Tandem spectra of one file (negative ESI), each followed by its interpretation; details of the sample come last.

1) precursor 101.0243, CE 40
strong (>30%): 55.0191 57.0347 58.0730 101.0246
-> Composition C4H5O3-; not identified further. RT 5.9 min.
Peaks: 55.0191 C3H3O- loss of CH2O2; 57.0347 C3H5O- loss of CO2; 101.0246 C4H5O3- precursor

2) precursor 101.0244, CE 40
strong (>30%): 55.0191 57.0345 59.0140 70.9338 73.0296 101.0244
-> Composition C4H5O3-; not identified further. RT 5.6 min.
Peaks: 55.0191 C3H3O- loss of CH2O2; 57.0345 C3H5O- loss of CO2; 59.0140 C2H3O2- loss of C2H2O; 73.0296 C3H5O2- loss of CO; 101.0244 C4H5O3- precursor

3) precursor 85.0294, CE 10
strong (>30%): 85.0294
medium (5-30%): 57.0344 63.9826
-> Composition C4H5O2-; not identified further. Possibly formed in the source. RT 5.8 min.
Peaks: 57.0344 C3H5O- loss of CO; 85.0294 C4H5O2- precursor

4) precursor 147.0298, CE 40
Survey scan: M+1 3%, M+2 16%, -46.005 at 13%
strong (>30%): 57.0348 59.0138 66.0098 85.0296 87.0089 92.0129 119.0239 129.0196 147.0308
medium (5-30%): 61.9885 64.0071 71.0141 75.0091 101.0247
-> Composition C5H7O5-; not identified further. RT 5.9 min.
Peaks: 57.0348 C3H5O- loss of C2H2O4; 59.0138 C2H3O2- loss of C3H4O3; 71.0141 C3H3O2- loss of C2H4O3; 75.0091 C2H3O3- loss of C3H4O2; 85.0296 C4H5O2- loss of CH2O3; 87.0089 C3H3O3- loss of C2H4O2; 101.0247 C4H5O3- loss of CH2O2; 129.0196 C5H5O4- loss of H2O; 147.0308 C5H7O5- precursor

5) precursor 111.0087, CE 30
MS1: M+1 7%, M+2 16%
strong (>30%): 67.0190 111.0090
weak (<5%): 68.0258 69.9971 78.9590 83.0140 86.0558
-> Ion C5H3O3-, likely [M-H]- of C5H4O3; structure open. RT 5.6 min.
Ranked candidates for C5H4O3 [M-H]-: O=C1C=CC(=CO)O1 (in silico) (0.14); 3-hydroxy-2H-pyran-2-one, O=c1occcc1O (0.08); Citraconic anhydride, CC1=CC(=O)OC1=O (0.05); something else (0.73)
Peaks: 67.0190 C4H3O- loss of CO2; 83.0140 C4H3O2- loss of CO; 111.0090 C5H3O3- precursor

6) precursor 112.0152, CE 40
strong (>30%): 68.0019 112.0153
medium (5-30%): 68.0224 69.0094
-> Ion C3H2N3O2-, likely [M-H]- of C3H3N3O2; structure open. RT 5.8 min.
Peaks: 68.0019 C2N2O-•; 69.0094 C2HN2O- loss of HNCO; 112.0153 C3H2N3O2- precursor

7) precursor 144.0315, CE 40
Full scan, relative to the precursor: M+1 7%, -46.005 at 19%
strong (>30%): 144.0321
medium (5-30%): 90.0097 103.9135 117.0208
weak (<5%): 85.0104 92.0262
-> Composition C6H2N5-; not identified further. RT 5.6 min.
Peaks: 90.0097 C4N3- loss of C2H2N2; 144.0321 C6H2N5- precursor

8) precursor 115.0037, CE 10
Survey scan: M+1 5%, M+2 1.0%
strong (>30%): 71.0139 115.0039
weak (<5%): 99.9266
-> Ion C4H3O4-, likely [M-H]- of C4H4O4; structure open. RT 5.5 min.
Ranked candidates for C4H4O4 [M-H]-: Fumaric acid, O=C(O)C=CC(=O)O (0.15); 3-hydroxy-4-oxobut-2-enoic acid, O=CC(O)=CC(=O)O (0.11); something else (0.74)
Peaks: 71.0139 C3H3O2- loss of CO2; 115.0039 C4H3O4- precursor

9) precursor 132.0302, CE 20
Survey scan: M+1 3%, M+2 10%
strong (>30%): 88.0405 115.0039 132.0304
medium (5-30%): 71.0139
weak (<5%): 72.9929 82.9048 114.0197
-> Best structure, with high confidence: Aspartic acid, NC(CC(=O)O)C(=O)O (C4H7NO4, [M-H]-). Class: Carboxylic acids and derivatives. RT 5.5 min.
Ranked candidates for C4H7NO4 [M-H]-: Aspartic acid, NC(CC(=O)O)C(=O)O (0.95); something else (0.05)
Peaks: 71.0139 C3H3O2- loss of CH3NO2; 88.0405 C3H6NO2- loss of CO2; 114.0197 C4H4NO3- loss of H2O; 115.0039 C4H3O4- loss of NH3; 132.0304 C4H6NO4- precursor

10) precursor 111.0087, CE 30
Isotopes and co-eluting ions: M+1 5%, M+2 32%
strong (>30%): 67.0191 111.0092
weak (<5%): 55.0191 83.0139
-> Ion C5H3O3-, likely [M-H]- of C5H4O3; structure open. RT 6.0 min.
Ranked candidates for C5H4O3 [M-H]-: 5-hydroxyfuran-2-carbaldehyde, O=Cc1ccc(O)o1 (0.05); 5-hydroxypyran-2-one, O=c1ccc(O)co1 (0.05); 4-hydroxy-5-methylidenefuran-2-one, C=C1OC(=O)C=C1O (0.05); 3-hydroxy-2H-pyran-2-one, O=c1occcc1O (0.05); something else (0.80)
Peaks: 55.0191 C3H3O- loss of C2O2; 67.0191 C4H3O- loss of CO2; 83.0139 C4H3O2- loss of CO; 111.0092 C5H3O3- precursor

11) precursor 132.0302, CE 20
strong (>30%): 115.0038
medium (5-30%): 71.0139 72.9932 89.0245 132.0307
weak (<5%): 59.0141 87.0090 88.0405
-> Best structure, with high confidence: Aspartic acid, NC(CC(=O)O)C(=O)O (C4H7NO4, [M-H]-). Class: Carboxylic acids and derivatives. RT 5.7 min.
Ranked candidates for C4H7NO4 [M-H]-: Aspartic acid, NC(CC(=O)O)C(=O)O (0.94); something else (0.06)
Peaks: 71.0139 C3H3O2- loss of CH3NO2; 72.9932 C2HO3- loss of C2H5NO; 89.0245 C3H5O3- loss of HNCO; 115.0038 C4H3O4- loss of NH3; 132.0307 C4H6NO4- precursor

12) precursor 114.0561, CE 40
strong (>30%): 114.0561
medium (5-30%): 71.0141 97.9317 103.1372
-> Ion C5H8NO2-, likely [M-H]- of C5H9NO2; structure open. RT 5.5 min.
Ranked candidates for C5H9NO2 [M-H]-: 2-aminocyclobutane-1-carboxylic acid, NC1CCC1C(=O)O (0.10); something else (0.90)
Peaks: 71.0141 C3H3O2- loss of C2H5N; 114.0561 C5H8NO2- precursor

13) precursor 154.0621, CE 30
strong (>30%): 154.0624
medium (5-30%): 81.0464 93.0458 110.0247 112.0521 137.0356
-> Composition C6H8N3O2-; not identified further. Class: Carboxylic acids and derivatives. RT 5.5 min.
Peaks: 81.0464 C4H5N2- loss of C2H3NO2; 93.0458 C5H5N2- loss of CH3NO2; 110.0247 C5H4NO2- loss of CH4N2; 112.0521 C4H6N3O- loss of C2H2O; 137.0356 C6H5N2O2- loss of NH3; 154.0624 C6H8N3O2- precursor

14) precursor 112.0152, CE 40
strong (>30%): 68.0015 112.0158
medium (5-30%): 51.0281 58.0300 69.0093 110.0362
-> Ion C3H2N3O2-, likely [M-H]- of C3H3N3O2; structure open. RT 5.7 min.
Peaks: 68.0015 C2N2O-•; 69.0093 C2HN2O- loss of HNCO; 112.0158 C3H2N3O2- precursor

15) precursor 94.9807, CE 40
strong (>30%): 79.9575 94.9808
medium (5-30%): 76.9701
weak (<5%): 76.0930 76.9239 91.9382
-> Composition CH3O3S-; not identified further. Possibly formed in the source. RT 5.8 min.
Peaks: 76.9701 CHO2S- loss of H2O; 94.9808 CH3O3S- precursor

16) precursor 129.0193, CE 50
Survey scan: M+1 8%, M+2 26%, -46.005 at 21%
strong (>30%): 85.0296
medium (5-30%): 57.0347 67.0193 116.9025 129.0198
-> Composition C5H5O4-; not identified further. RT 5.8 min.
Peaks: 57.0347 C3H5O- loss of C2O3; 67.0193 C4H3O- loss of CH2O3; 85.0296 C4H5O2- loss of CO2; 129.0198 C5H5O4- precursor

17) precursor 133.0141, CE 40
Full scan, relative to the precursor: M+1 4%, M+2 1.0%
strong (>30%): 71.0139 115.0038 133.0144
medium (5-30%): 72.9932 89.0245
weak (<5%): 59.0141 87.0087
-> [M-H]- of Malic acid (C4H6O5); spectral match. O=C(O)CC(O)C(=O)O. Class: Hydroxy acids and derivatives. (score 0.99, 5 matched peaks). RT 5.8 min.
Peaks: 71.0139 C3H3O2- loss of CH2O3; 72.9932 C2HO3- loss of C2H4O2; 87.0087 C3H3O3- loss of CH2O2; 89.0245 C3H5O3- loss of CO2; 115.0038 C4H3O4- loss of H2O; 133.0144 C4H5O5- precursor

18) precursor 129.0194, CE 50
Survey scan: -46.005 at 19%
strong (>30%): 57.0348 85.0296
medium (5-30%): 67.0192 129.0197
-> Composition C5H5O4-; not identified further. RT 5.7 min.
Peaks: 57.0348 C3H5O- loss of C2O3; 67.0192 C4H3O- loss of CH2O3; 85.0296 C4H5O2- loss of CO2; 129.0197 C5H5O4- precursor

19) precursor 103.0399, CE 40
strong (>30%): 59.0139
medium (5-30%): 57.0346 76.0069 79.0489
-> Composition C4H7O3-; not identified further. RT 5.7 min.
Peaks: 57.0346 C3H5O- loss of CH2O2; 59.0139 C2H3O2- loss of C2H4O

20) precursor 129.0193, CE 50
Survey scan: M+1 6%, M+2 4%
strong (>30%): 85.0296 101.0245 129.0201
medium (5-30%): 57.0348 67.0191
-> Composition C5H5O4-; not identified further. RT 5.6 min.
Peaks: 57.0348 C3H5O- loss of C2O3; 67.0191 C4H3O- loss of CH2O3; 85.0296 C4H5O2- loss of CO2; 101.0245 C4H5O3- loss of CO; 129.0201 C5H5O4- precursor

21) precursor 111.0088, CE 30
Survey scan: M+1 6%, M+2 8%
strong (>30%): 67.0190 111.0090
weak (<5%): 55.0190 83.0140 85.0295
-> Ion C5H3O3-, likely [M-H]- of C5H4O3; structure open. RT 5.8 min.
Ranked candidates for C5H4O3 [M-H]-: Citraconic anhydride, CC1=CC(=O)OC1=O (0.14); 4-hydroxy-5-methylidenefuran-2-one, C=C1OC(=O)C=C1O (0.07); C=C1C=C(O)C(=O)O1 (in silico) (0.04); something else (0.75)
Peaks: 67.0190 C4H3O- loss of CO2; 83.0140 C4H3O2- loss of CO; 111.0090 C5H3O3- precursor

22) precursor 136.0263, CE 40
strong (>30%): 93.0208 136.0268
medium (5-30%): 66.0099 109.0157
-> Composition C4H2N5O-; not identified further. RT 5.9 min.

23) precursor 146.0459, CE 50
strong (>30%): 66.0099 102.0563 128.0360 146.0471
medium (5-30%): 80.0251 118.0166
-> Best structure, with high confidence: glutamic acid, NC(CCC(=O)O)C(=O)O (C5H9NO4, [M-H]-). Class: Carboxylic acids and derivatives. RT 5.9 min.
Ranked candidates for C5H9NO4 [M-H]-: glutamic acid, NC(CCC(=O)O)C(=O)O (0.96); something else (0.04)
Peaks: 102.0563 C4H8NO2- loss of CO2; 128.0360 C5H6NO3- loss of H2O; 146.0471 C5H8NO4- precursor

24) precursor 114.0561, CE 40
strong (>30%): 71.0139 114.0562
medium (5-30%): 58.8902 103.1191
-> Ion C5H8NO2-, likely [M-H]- of C5H9NO2; structure open. RT 6.0 min.
Peaks: 71.0139 C3H3O2- loss of C2H5N; 114.0562 C5H8NO2- precursor

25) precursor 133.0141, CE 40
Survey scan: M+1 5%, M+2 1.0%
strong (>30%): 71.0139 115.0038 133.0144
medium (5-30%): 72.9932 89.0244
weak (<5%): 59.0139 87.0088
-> Composition C4H5O5-; not identified further. Class: Hydroxy acids and derivatives. RT 5.7 min.
Peaks: 71.0139 C3H3O2- loss of CH2O3; 72.9932 C2HO3- loss of C2H4O2; 89.0244 C3H5O3- loss of CO2; 115.0038 C4H3O4- loss of H2O; 133.0144 C4H5O5- precursor

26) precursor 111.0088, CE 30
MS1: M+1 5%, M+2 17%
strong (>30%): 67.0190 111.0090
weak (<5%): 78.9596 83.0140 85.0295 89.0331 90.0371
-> Ion C5H3O3-, likely [M-H]- of C5H4O3; structure open. RT 5.8 min.
Ranked candidates for C5H4O3 [M-H]-: Citraconic anhydride, CC1=CC(=O)OC1=O (0.14); 4-hydroxy-5-methylidenefuran-2-one, C=C1OC(=O)C=C1O (0.07); C=C1C=C(O)C(=O)O1 (in silico) (0.04); something else (0.75)
Peaks: 67.0190 C4H3O- loss of CO2; 83.0140 C4H3O2- loss of CO; 111.0090 C5H3O3- precursor

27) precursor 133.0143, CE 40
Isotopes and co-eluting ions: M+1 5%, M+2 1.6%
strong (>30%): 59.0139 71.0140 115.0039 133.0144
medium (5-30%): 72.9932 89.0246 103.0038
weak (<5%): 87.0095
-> C4H6O5, seen as [M-H]-. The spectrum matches Malic acid, OC(=O)CC(O)C(=O)O (MSI level 2). (Organic acids and derivatives > Hydroxy acids and derivatives). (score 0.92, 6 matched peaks). RT 5.6 min.
Peaks: 59.0139 C2H3O2- acetate or sugar cross-ring ion; 71.0140 C3H3O2- loss of CH2O3; 72.9932 C2HO3- loss of C2H4O2; 87.0095 C3H3O3- loss of CH2O2; 89.0246 C3H5O3- loss of CO2; 115.0039 C4H3O4- loss of H2O; 133.0144 C4H5O5- precursor

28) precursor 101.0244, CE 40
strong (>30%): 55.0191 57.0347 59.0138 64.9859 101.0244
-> Composition C4H5O3-; not identified further. RT 5.8 min.
Peaks: 55.0191 C3H3O- loss of CH2O2; 57.0347 C3H5O- loss of CO2; 59.0138 C2H3O2- loss of C2H2O; 101.0244 C4H5O3- precursor

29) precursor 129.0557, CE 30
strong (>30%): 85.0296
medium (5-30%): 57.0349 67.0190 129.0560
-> Ion C6H9O3-, likely [M-H]- of C6H10O3; structure open. RT 5.9 min.
Ranked candidates for C6H10O3 [M-H]-: 2-(1-hydroxyethyl)but-3-enoic acid, C=CC(C(=O)O)C(C)O (0.15); 2-Oxohexanoic acid, CCCCC(=O)C(=O)O (0.06); 4-(2-hydroxypropyl)oxetan-2-one, CC(O)CC1CC(=O)O1 (0.04); Sherry lactone, CC(O)C1CCC(=O)O1 (0.03); something else (0.72)
Peaks: 57.0349 C3H5O- loss of C3H4O2; 67.0190 C4H3O- loss of C2H6O2; 85.0296 C4H5O2- loss of C2H4O; 129.0560 C6H9O3- precursor

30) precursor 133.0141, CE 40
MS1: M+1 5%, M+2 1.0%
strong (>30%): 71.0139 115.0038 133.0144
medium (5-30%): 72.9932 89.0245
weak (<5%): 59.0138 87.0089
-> [M-H]-, C4H6O5, O=C(O)CC(O)C(=O)O, Malic acid [level 2]. Compound class: Hydroxy acids and derivatives. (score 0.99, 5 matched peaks). RT 5.9 min.
Peaks: 71.0139 C3H3O2- loss of CH2O3; 72.9932 C2HO3- loss of C2H4O2; 87.0089 C3H3O3- loss of CH2O2; 89.0245 C3H5O3- loss of CO2; 115.0038 C4H3O4- loss of H2O; 133.0144 C4H5O5- precursor

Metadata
Acquired on: Thermo Orbitrap Exploris 120
Sample: run type: pooled QC; material: Colon; chromatography: HILIC; Premier ZHILIC column (2.1 × 100 mm, 1.7 μm)
Study: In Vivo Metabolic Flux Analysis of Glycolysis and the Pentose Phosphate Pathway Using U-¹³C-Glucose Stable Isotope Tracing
